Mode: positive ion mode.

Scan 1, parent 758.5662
strong (>30%): 184.0736 [C5H15NO4P+]
medium (5-30%): 86.0993 87.0982 124.9995 [C2H6O4P+] 145.0985 186.0823 265.1916 [C13H30O3P+] 277.1710 445.1990 758.5624 [C42H81NO8P+ (precursor)]
ID: PC 34:2, C42H80NO8P, [M+H]+; phosphatidylcholine by its class-specific fragments. Only the total of carbons and double bonds is known. It comes off at 20.7 min.

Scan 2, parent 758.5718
strong (>30%): 184.0725 [C5H15NO4P+]
medium (5-30%): 86.0951 185.0779 186.0751 758.5718 [C42H81NO8P+ (precursor)]
weak (<5%): 339.0075
ID: Ion C42H81NO8P+, likely [M+H]+ of C42H80NO8P; structure open. Class: Glycerophospholipids. It comes off at 20.8 min.

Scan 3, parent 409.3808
strong (>30%): 81.0693 [C6H9+] 95.0857 [C7H11+] 109.1015 [C8H13+] 123.1158 [C9H15+] 135.1164 [C10H15+] 137.1313 [C10H17+] 149.1325 [C11H17+] 409.3805 [C30H49+ (precursor)]
medium (5-30%): 107.0858 [C8H11+] 121.0998
ID: Ion formula C30H49+; adduct and structure open. It comes off at 20.8 min.

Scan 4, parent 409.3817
strong (>30%): 81.0693 [C6H9+] 95.0854 [C7H11+] 109.1015 [C8H13+] 137.1325 [C10H17+] 409.3802 [C30H49+ (precursor)]
medium (5-30%): 123.1170 [C9H15+] 135.1160 [C10H15+] 149.1344 191.1801 [C14H23+] 215.1793 [C16H23+]
ID: Ion formula C30H49+; adduct and structure open. It comes off at 20.8 min.

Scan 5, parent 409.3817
strong (>30%): 81.0696 [C6H9+] 93.0685 95.0847 [C7H11+] 137.1330 [C10H17+] 409.3858 [C30H49+ (precursor)]
medium (5-30%): 105.0700 [C8H9+] 107.0861 [C8H11+] 109.1015 [C8H13+] 121.1015 [C9H13+] 215.1777 [C16H23+]
ID: Ion formula C30H49+; adduct and structure open. It comes off at 21.0 min.

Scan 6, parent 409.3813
strong (>30%): 81.0702 [C6H9+] 95.0857 [C7H11+] 109.1012 [C8H13+] 137.1320 [C10H17+] 149.1332 [C11H17+] 409.3838 [C30H49+ (precursor)]
medium (5-30%): 69.0691 [C5H9+] 123.1158 [C9H15+] 138.1363 271.2433 [C20H31+]
ID: Ion formula C30H49+; adduct and structure open. It comes off at 21.0 min.

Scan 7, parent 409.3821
strong (>30%): 81.0689 [C6H9+] 95.0846 [C7H11+] 137.1322 [C10H17+]
medium (5-30%): 109.1016 [C8H13+] 121.1018 [C9H13+] 123.1164 [C9H15+] 203.1799 [C15H23+] 259.2448 271.2384 409.3785 [C30H49+ (precursor)]
ID: Ion formula C30H49+; adduct and structure open. It comes off at 21.0 min.

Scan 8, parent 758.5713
strong (>30%): 184.0726 [C5H15NO4P+]
medium (5-30%): 86.0972 [C5H12N+] 104.1052 153.0225 165.0555 185.0732 185.1020 758.5775
weak (<5%): 191.0957 617.5687
ID: Ion C42H81NO8P+, likely [M+H]+ of C42H80NO8P; structure open. Class: Glycerophospholipids. It comes off at 21.0 min.

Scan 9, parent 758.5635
strong (>30%): 184.0735 [C5H15NO4P+]
medium (5-30%): 86.0960 [C5H12N+] 124.9987 [C2H6O4P+] 170.0144 183.9868 185.0795 435.7592 472.8560
weak (<5%): 272.8118 595.7473
ID: Lipid: PC 34:2 (C42H80NO8P, [M+H]+). It comes off at 21.2 min.

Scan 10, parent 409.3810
strong (>30%): 95.0857 [C7H11+] 137.1328 [C10H17+] 409.3784 [C30H49+ (precursor)]
medium (5-30%): 69.0696 [C5H9+] 81.0691 [C6H9+] 93.0683 107.0840 109.0994 149.1330 [C11H17+] 161.1327 [C12H17+]
ID: Ion formula C30H49+; adduct and structure open. It comes off at 21.2 min.

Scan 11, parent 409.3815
strong (>30%): 81.0700 [C6H9+] 95.0849 [C7H11+] 109.1011 [C8H13+] 121.1030 137.1328 [C10H17+] 149.1334 409.3807 [C30H49+ (precursor)]
medium (5-30%): 79.0534 [C6H7+] 138.1365 151.1462
ID: Ion formula C30H49+; adduct and structure open. It comes off at 21.2 min.

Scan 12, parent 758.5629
strong (>30%): 184.0730 [C5H15NO4P+]
medium (5-30%): 185.0780 291.0295 758.5706 [C42H81NO8P+ (precursor)]
weak (<5%): 148.0497 186.0796
ID: Fragments are those of a phosphatidylcholine. Mass fits PC 34:2, C42H80NO8P, as [M+H]+. It comes off at 21.3 min.

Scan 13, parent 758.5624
strong (>30%): 184.0743 [C12H10NO+]
medium (5-30%): 86.0954 [C5H12N+] 109.1040 110.1038 124.9978 183.8361 185.0780 659.2301
weak (<5%): 157.1966 237.0748 [C12H13O5+]
ID: phosphatidylcholine; PC 34:2; C42H80NO8P; [M+H]+. It comes off at 21.3 min.

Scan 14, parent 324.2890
strong (>30%): 62.0607 [C2H8NO+]
medium (5-30%): 55.0538 [C4H7+] 67.0542 [C5H7+] 81.0702 [C6H9+] 86.0952 95.0861 [C7H11+] 133.1040 193.1195 306.2883 307.2657
ID: N-acylethanolamine; NAE 18:2; C20H37NO2; [M+H]+. It comes off at 21.4 min.

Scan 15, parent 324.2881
strong (>30%): 62.0600 [C2H8NO+]
medium (5-30%): 45.0668 55.0543 [C4H7+] 67.0543 [C5H7+] 81.0706 [C6H9+] 83.0851 [C6H11+] 107.0838 109.1008 [C8H13+] 233.1660 307.2658
ID: [M+H]+ of NAE 18:2, C20H37NO2 (rule-based lipid annotation). It comes off at 21.4 min.

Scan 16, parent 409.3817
strong (>30%): 95.0857 [C7H11+] 137.1322 [C10H17+] 409.3846 [C30H49+ (precursor)]
medium (5-30%): 67.0548 [C5H7+] 93.0689 [C7H9+] 107.0866 121.1007 [C9H13+] 123.1177 [C9H15+] 133.1017 [C10H13+] 271.2384
ID: Ion formula C30H49+; adduct and structure open. It comes off at 21.4 min.
Candidates, with the chance of each: obtusifoliol, C=C(CCC(C)C1CCC2(C)C3=C(CCC12C)C1(C)CCC(O)C(C)C1CC3)C(C)C as [M+H-H2O]+ (7%); C=C(C=CCCC(=C)CCC=C(C)CCC=C(C)C)CCC=C(C)CCC=C(C)C as [M+H]+ (4%); something else (89%)

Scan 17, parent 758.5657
strong (>30%): 184.0728 [C5H15NO4P+]
medium (5-30%): 104.1045 107.0672 121.1121 184.7786 185.0785 366.3061 421.0352 758.5708 [C42H81NO8P+ (precursor)]
ID: Level 3: PC 34:2 | C42H80NO8P | [M+H]+. It comes off at 21.6 min.

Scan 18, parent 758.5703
strong (>30%): 184.0723 [C5H15NO4P+]
medium (5-30%): 86.0951 184.1141 185.0756 758.5737 [C42H81NO8P+ (precursor)]
weak (<5%): 225.0546 [C14H9O3+] 308.3087
ID: Ion C42H81NO8P+, likely [M+H]+ of C42H80NO8P; structure open. Class: Glycerophospholipids. It comes off at 22.5 min.

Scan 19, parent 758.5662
strong (>30%): 184.0732 [C5H15NO4P+]
medium (5-30%): 83.0493 [C5H7O+] 185.0778 758.5583
weak (<5%): 111.0446 [C6H7O2+] 259.1958
ID: PC 34:2, C42H80NO8P, [M+H]+; phosphatidylcholine by its class-specific fragments. It comes off at 22.7 min.

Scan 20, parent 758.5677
strong (>30%): 184.0737 [C5H15NO4P+]
medium (5-30%): 124.9993 [C2H6O4P+] 185.0772 758.5745 [C42H81NO8P+ (precursor)]
ID: Lipid: PC 34:2 (C42H80NO8P, [M+H]+). It comes off at 22.8 min.

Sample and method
Organism or sample type: Nepenthes x ventrata
Instrument: Bruker Daltonics maXis series
Sample metadata: extract: polar (methanol buffer); time: 72 h; material: pitcher tissue; treatment: untreated (no prey); method: concentrated injection, positive mode
Data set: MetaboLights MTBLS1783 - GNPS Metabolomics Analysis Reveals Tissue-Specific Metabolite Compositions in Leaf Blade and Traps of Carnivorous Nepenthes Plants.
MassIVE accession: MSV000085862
